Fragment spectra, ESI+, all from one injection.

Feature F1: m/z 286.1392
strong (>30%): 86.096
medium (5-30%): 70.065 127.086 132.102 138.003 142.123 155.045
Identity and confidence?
Ion C12H20N3O5+, likely [M+H]+ of C12H19N3O5; structure open. Estimated probability 0.90. Observed at 1.4 min.
Peak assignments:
m/z 155.045 C6H7N2O3+
m/z 142.123 C8H16NO+
m/z 132.102 C6H14NO2+
m/z 127.086 C6H11N2O+
m/z 86.096 C5H12N+
m/z 70.065 C4H8N+
Ranked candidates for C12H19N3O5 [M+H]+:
CC(C)CC(NC(=O)CCC1NC(=O)NC1=O)C(=O)O: 0.26
something else: 0.74

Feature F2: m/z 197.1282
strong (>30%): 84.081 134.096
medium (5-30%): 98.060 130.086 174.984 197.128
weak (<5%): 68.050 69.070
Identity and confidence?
The ion is C10H17N2O2+. Estimated probability 1.00. Observed at 1.4 min.
Peak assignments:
m/z 197.128 C10H17N2O2+ precursor
m/z 134.096 C9H12N+ loss of CH5NO2
m/z 130.086 C6H12NO2+ loss of C4H5N
m/z 98.060 C5H8NO+ loss of C5H9NO
m/z 84.081 C5H10N+
m/z 68.050 C4H6N+

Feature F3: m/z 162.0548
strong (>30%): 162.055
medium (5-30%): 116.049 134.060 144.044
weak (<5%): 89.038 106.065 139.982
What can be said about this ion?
Ion C9H8NO2+, likely [M+H]+ of C9H7NO2; structure open. Estimated probability 0.96. Observed at 1.7 min.
Peak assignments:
m/z 162.055 C9H8NO2+ precursor
m/z 144.044 C9H6NO+ loss of H2O
m/z 134.060 C8H8NO+ loss of CO
m/z 116.049 C8H6N+ loss of CH2O2
m/z 106.065 C7H8N+ loss of C2O2
m/z 89.038 C7H5+ loss of C2H3NO2
Ranked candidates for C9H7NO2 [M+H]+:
Quinoline-4,8-diol, Oc1ccnc2c(O)cccc12: 0.06
quinoline-2,6-diol, Oc1ccc2nc(O)ccc2c1: 0.05
1,5-isoquinolinediol, O=c1[nH]ccc2c(O)cccc12: 0.04
4,6-Dihydroxyquinoline, O=c1cc[nH]c2ccc(O)cc12: 0.04
something else: 0.81

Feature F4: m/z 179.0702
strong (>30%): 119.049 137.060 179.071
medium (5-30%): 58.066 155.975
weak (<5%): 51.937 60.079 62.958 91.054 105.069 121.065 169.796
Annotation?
The ion is C10H11O3+. Estimated probability 1.00. Observed at 1.8 min.
Peak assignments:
m/z 179.071 C10H11O3+ precursor
m/z 137.060 C8H9O2+ loss of C2H2O
m/z 121.065 C8H9O+ loss of C2H2O2
m/z 119.049 C8H7O+ loss of C2H4O2
m/z 105.069 C8H9+ loss of C2H2O3
m/z 91.054 C7H7+ loss of C3H4O3
Ranked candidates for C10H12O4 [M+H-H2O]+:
4Hydroxy3MEthoxyPhenylPropionic acid, COc1cc(CCC(=O)O)ccc1O: 0.28
COc1ccc(CCC(=O)O)cc1O: 0.08
something else: 0.64

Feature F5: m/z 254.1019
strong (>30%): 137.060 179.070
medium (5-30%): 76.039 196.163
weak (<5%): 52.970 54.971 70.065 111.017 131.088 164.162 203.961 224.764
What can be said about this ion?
Ion C12H16NO5+, likely [M+H]+ of C12H15NO5; structure open. Likely class: Carboxylic acids and derivatives. Estimated probability 0.96. Observed at 1.8 min.
Peak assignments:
m/z 179.070 C10H11O3+ loss of C2H5NO2
m/z 137.060 C8H9O2+
m/z 76.039 C2H6NO2+
m/z 70.065 C4H8N+
Ranked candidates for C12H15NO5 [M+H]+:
2-[3-(4-hydroxy-3-methoxyphenyl)propanoylamino]acetic acid, COc1cc(CCC(=O)NCC(=O)O)ccc1O (in silico): 0.15
something else: 0.85

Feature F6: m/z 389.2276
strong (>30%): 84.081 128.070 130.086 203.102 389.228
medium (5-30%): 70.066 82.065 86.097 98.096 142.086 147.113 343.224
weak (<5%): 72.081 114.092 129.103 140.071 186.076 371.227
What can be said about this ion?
Ion C18H33N2O7+, likely [M+H]+ of C18H32N2O7; structure open. Likely class: Carboxylic acids and derivatives. Estimated probability 0.95. Observed at 1.9 min.
Peak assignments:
m/z 389.228 C18H33N2O7+ precursor
m/z 343.224 C17H31N2O5+ loss of CH2O2
m/z 203.102 C8H15N2O4+
m/z 147.113 C6H15N2O2+
m/z 142.086 C7H12NO2+
m/z 130.086 C6H12NO2+
m/z 128.070 C6H10NO2+
m/z 98.096 C6H12N+
m/z 86.097 C5H12N+
m/z 84.081 C5H10N+
m/z 82.065 C5H8N+
m/z 70.066 C4H8N+

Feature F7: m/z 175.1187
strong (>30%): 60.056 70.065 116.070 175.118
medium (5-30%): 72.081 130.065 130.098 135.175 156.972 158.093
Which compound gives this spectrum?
Neutral formula C6H14N4O2 ([M+H]+); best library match Arginine, SMILES N=C(N)NCCCC(N)C(=O)O. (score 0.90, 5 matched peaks). Observed at 1.9 min.
Peak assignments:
m/z 175.118 C6H15N4O2+ precursor
m/z 158.093 C6H12N3O2+ loss of NH3
m/z 130.098 C5H12N3O+ loss of CH3NO
m/z 116.070 C5H10NO2+ loss of CH5N3
m/z 70.065 C4H8N+

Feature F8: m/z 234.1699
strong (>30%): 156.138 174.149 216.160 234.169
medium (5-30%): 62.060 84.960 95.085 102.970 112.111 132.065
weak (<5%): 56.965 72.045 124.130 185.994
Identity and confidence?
Ion C11H24NO4+, likely [M+H]+ of C11H23NO4; structure open. Estimated probability 0.99. Observed at 1.9 min.
Peak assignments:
m/z 234.169 C11H24NO4+ precursor
m/z 216.160 C11H22NO3+ loss of H2O
m/z 174.149 C9H20NO2+ loss of C2H4O2
m/z 156.138 C9H18NO+ loss of C2H6O3
m/z 132.065 C5H10NO3+
m/z 112.111 C7H14N+
m/z 95.085 C7H11+
m/z 62.060 C2H8NO+
Ranked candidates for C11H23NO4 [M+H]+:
CCCCCC(O)C(CC(=O)O)NCCO (in silico): 0.10
something else: 0.90

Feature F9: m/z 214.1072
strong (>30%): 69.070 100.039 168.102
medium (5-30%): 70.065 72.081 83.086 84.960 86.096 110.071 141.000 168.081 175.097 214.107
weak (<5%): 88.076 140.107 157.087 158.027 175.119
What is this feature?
Ion C10H16NO4+, likely [M+H]+ of C10H15NO4; structure open. Likely class: Carboxylic acids and derivatives. Estimated probability 0.83. Observed at 2.0 min.
Peak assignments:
m/z 214.107 C10H16NO4+ precursor
m/z 175.097 C8H15O4+ loss of C2HN
m/z 168.102 C9H14NO2+ loss of CH2O2
m/z 157.087 C8H13O3+ loss of C2H3NO
m/z 140.107 C8H14NO+ loss of C2H2O3
m/z 100.039 C4H6NO2+
m/z 88.076 C4H10NO+
m/z 86.096 C5H12N+
m/z 83.086 C6H11+
m/z 72.081 C4H10N+
m/z 70.065 C4H8N+
m/z 69.070 C5H9+
Ranked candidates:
2-(2,5-dihydroxypyrrol-1-yl)-3-methylpentanoic acid, CCC(C)C(C(=O)O)n1c(O)ccc1O as [M+H]+: 0.09
2-(3-carboxypropanoylamino)-3-methylpentanoic acid, CCC(C)C(NC(=O)CCC(=O)O)C(=O)O as [M+H-H2O]+: 0.06
something else: 0.85

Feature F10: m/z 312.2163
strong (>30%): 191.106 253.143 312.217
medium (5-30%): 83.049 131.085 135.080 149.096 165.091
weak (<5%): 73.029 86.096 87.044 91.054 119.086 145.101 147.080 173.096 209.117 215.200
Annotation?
Ion C17H30NO4+, likely [M]+ of C17H30NO4; structure open. Estimated probability 0.96. Observed at 2.1 min.
Peak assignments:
m/z 312.217 C17H30NO4+ precursor
m/z 253.143 C14H21O4+ loss of C3H9N
m/z 209.117 C12H17O3+
m/z 165.091 C10H13O2+
m/z 149.096 C10H13O+
m/z 147.080 C10H11O+
m/z 145.101 C11H13+
m/z 135.080 C9H11O+
m/z 131.085 C10H11+
m/z 119.086 C9H11+
m/z 91.054 C7H7+
m/z 87.044 C4H7O2+
m/z 86.096 C5H12N+
m/z 83.049 C5H7O+
m/z 73.029 C3H5O2+
Ranked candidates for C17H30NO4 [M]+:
C[N+](C)(C)CCOC(=O)CC1CCC(=O)C1CC=CCCO (in silico): 0.11
something else: 0.89

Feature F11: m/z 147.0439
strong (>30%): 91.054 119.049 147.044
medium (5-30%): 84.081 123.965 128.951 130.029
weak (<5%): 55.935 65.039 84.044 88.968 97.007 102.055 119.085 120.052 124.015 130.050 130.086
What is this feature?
The ion is C9H7O2+. Estimated probability 1.00. Observed at 2.1 min.
Peak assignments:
m/z 147.044 C9H7O2+ precursor
m/z 119.049 C8H7O+ loss of CO
m/z 91.054 C7H7+ loss of C2O2

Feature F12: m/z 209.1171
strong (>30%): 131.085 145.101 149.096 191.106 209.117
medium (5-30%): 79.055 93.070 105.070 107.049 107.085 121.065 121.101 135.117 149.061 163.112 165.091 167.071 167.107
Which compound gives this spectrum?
The ion is C12H17O3+. Estimated probability 1.00. Observed at 2.1 min.
Peak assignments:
m/z 209.117 C12H17O3+ precursor
m/z 191.106 C12H15O2+ loss of H2O
m/z 167.107 C10H15O2+ loss of C2H2O
m/z 167.071 C9H11O3+ loss of C3H6
m/z 165.091 C10H13O2+ loss of C2H4O
m/z 163.112 C11H15O+ loss of CH2O2
m/z 149.096 C10H13O+ loss of C2H4O2
m/z 149.061 C9H9O2+ loss of C3H8O
m/z 145.101 C11H13+ loss of CH2O2 + H2O
m/z 135.117 C10H15+ loss of C2H2O3
m/z 131.085 C10H11+ loss of C2H6O3
m/z 121.101 C9H13+ loss of C3H4O3
m/z 121.065 C8H9O+ loss of C4H8O2
m/z 107.085 C8H11+
m/z 107.049 C7H7O+
m/z 105.070 C8H9+
m/z 93.070 C7H9+
m/z 79.055 C6H7+

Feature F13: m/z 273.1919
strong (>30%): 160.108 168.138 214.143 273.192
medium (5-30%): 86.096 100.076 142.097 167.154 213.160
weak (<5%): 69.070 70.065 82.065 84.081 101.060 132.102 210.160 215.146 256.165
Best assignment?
Ion C12H25N4O3+, likely [M+H]+ of C12H24N4O3; structure open. Estimated probability 0.98. Observed at 2.1 min.
Peak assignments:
m/z 273.192 C12H25N4O3+ precursor
m/z 256.165 C12H22N3O3+ loss of NH3
m/z 214.143 C11H20NO3+ loss of CH5N3
m/z 213.160 C11H21N2O2+ loss of CH4N2O
m/z 210.160 C11H20N3O+ loss of CH5NO2
m/z 168.138 C10H18NO+
m/z 167.154 C10H19N2+
m/z 160.108 C6H14N3O2+
m/z 142.097 C6H12N3O+
m/z 100.076 C5H10NO+
m/z 86.096 C5H12N+
Ranked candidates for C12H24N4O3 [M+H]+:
CCC(C)C(NC(=O)CCCCNC(=N)N)C(=O)O (in silico): 0.18
CC(C)CC(NC(=O)CCCCNC(=N)N)C(=O)O (in silico): 0.04
something else: 0.78

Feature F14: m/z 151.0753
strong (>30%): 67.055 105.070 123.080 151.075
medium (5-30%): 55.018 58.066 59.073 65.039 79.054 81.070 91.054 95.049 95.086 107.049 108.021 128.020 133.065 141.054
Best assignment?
The ion is C9H11O2+. Estimated probability 1.00. Observed at 2.2 min.
Peak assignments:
m/z 151.075 C9H11O2+ precursor
m/z 133.065 C9H9O+ loss of H2O
m/z 123.080 C8H11O+ loss of CO
m/z 108.021 C6H4O2+•
m/z 107.049 C7H7O+ loss of C2H4O
m/z 105.070 C8H9+ loss of CH2O2
m/z 95.086 C7H11+ loss of C2O2
m/z 95.049 C6H7O+ loss of C3H4O
m/z 91.054 C7H7+ loss of C2H4O2
m/z 81.070 C6H9+ loss of C3H2O2
m/z 79.054 C6H7+ loss of C3H4O2
m/z 67.055 C5H7+ loss of C4H4O2
m/z 65.039 C5H5+ loss of C4H6O2
m/z 55.018 C3H3O+ loss of C6H8O

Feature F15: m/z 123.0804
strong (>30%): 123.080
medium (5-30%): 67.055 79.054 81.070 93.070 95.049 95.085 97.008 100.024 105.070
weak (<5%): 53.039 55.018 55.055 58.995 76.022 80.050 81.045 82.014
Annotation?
The ion is C8H11O+. Estimated probability 1.00. Observed at 2.2 min.
Peak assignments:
m/z 123.080 C8H11O+ precursor
m/z 105.070 C8H9+ loss of H2O
m/z 95.085 C7H11+ loss of CO
m/z 95.049 C6H7O+ loss of C2H4
m/z 93.070 C7H9+ loss of CH2O
m/z 81.070 C6H9+ loss of C2H2O
m/z 79.054 C6H7+ loss of C2H4O
m/z 67.055 C5H7+ loss of C3H4O
m/z 55.055 C4H7+ loss of C4H4O
m/z 55.018 C3H3O+ loss of C5H8
m/z 53.039 C4H5+ loss of C4H6O

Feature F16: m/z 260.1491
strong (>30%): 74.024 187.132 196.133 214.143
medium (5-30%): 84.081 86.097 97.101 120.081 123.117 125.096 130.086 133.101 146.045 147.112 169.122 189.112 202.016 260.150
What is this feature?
Ion C12H22NO5+, likely [M+H]+ of C12H21NO5; structure open. Estimated probability 0.97. Observed at 2.2 min.
Peak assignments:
m/z 260.150 C12H22NO5+ precursor
m/z 214.143 C11H20NO3+ loss of CH2O2
m/z 196.133 C11H18NO2+ loss of CH2O2 + H2O
m/z 189.112 C9H17O4+ loss of C3H5NO
m/z 187.132 C10H19O3+ loss of C2H3NO2
m/z 169.122 C10H17O2+ loss of C2H5NO3
m/z 146.045 C5H8NO4+
m/z 133.101 C10H13+
m/z 130.086 C6H12NO2+
m/z 125.096 C8H13O+
m/z 123.117 C9H15+
m/z 120.081 C8H10N+
m/z 97.101 C7H13+
m/z 86.097 C5H12N+
m/z 84.081 C5H10N+
m/z 74.024 C2H4NO2+

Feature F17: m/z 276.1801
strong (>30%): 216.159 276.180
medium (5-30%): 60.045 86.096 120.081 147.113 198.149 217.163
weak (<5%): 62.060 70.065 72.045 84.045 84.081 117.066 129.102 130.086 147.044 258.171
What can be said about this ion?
Ion C13H26NO5+, likely [M+H]+ of C13H25NO5; structure open. Estimated probability 0.82. Observed at 2.3 min.
Peak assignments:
m/z 276.180 C13H26NO5+ precursor
m/z 216.159 C11H22NO3+ loss of C2H4O2
m/z 198.149 C11H20NO2+ loss of C2H6O3
m/z 120.081 C8H10N+
m/z 86.096 C5H12N+
m/z 84.081 C5H10N+
m/z 60.045 C2H6NO+

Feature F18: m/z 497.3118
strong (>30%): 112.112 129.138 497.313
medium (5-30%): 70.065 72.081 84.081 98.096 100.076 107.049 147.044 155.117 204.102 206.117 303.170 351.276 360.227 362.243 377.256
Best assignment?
Ion C28H41N4O4+, likely [M+H]+ of C28H40N4O4; structure open. Estimated probability 0.93. Observed at 2.3 min.
Peak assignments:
m/z 497.313 C28H41N4O4+ precursor
m/z 362.243 C20H32N3O3+
m/z 360.227 C20H30N3O3+
m/z 351.276 C19H35N4O2+
m/z 303.170 C17H23N2O3+
m/z 206.117 C12H16NO2+
m/z 204.102 C12H14NO2+
m/z 155.117 C8H15N2O+
m/z 147.044 C9H7O2+
m/z 129.138 C7H17N2+
m/z 112.112 C7H14N+
m/z 107.049 C7H7O+
m/z 100.076 C5H10NO+
m/z 98.096 C6H12N+
m/z 84.081 C5H10N+
m/z 72.081 C4H10N+
m/z 70.065 C4H8N+
Ranked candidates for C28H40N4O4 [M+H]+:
O=C1CC(c2ccc(O)cc2)NCCCNCCCCN(C(=O)CCc2ccc(O)cc2)CCCN1 (in silico): 0.20
something else: 0.80

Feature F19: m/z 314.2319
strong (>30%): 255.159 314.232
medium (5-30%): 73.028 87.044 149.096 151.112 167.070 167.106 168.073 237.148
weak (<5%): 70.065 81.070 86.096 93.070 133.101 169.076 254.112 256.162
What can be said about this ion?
Ion C17H32NO4+, likely [M]+ of C17H32NO4; structure open. Estimated probability 0.93. Observed at 2.3 min.
Peak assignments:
m/z 314.232 C17H32NO4+ precursor
m/z 255.159 C14H23O4+ loss of C3H9N
m/z 237.148 C14H21O3+ loss of C3H11NO
m/z 167.106 C10H15O2+
m/z 167.070 C9H11O3+
m/z 151.112 C10H15O+
m/z 149.096 C10H13O+
m/z 133.101 C10H13+
m/z 87.044 C4H7O2+
m/z 86.096 C5H12N+
m/z 81.070 C6H9+
m/z 73.028 C3H5O2+
m/z 70.065 C4H8N+

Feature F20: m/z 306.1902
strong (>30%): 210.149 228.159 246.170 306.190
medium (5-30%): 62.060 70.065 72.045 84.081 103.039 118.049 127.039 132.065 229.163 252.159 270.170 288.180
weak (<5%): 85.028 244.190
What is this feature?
Ion C14H28NO6+, likely [M+H]+ of C14H27NO6; structure open. Estimated probability 0.98. Observed at 2.3 min.
Peak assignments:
m/z 306.190 C14H28NO6+ precursor
m/z 288.180 C14H26NO5+ loss of H2O
m/z 270.170 C14H24NO4+ loss of 2 H2O
m/z 252.159 C14H22NO3+ loss of 3 H2O
m/z 246.170 C12H24NO4+ loss of C2H4O2
m/z 244.190 C13H26NO3+ loss of CH2O3
m/z 228.159 C12H22NO3+ loss of C2H6O3
m/z 210.149 C12H20NO2+ loss of C2H8O4
m/z 132.065 C5H10NO3+
m/z 127.039 C6H7O3+
m/z 118.049 C4H8NO3+
m/z 103.039 C4H7O3+
m/z 85.028 C4H5O2+
m/z 84.081 C5H10N+
m/z 72.045 C3H6NO+
m/z 70.065 C4H8N+
m/z 62.060 C2H8NO+

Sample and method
Organism: Mus musculus
Acquired on: Q Exactive
Sample metadata: time: surgery; strain: C57BL/6N; material: stool; sleep: ad libitum; extract: methanol-water (1:1); method: C18 reverse phase, positive mode, Q Exactive; treatment: MV; latitude and longitude as deposited: 42.06 N, 87.67 W
Study: ONR Primary - Stool
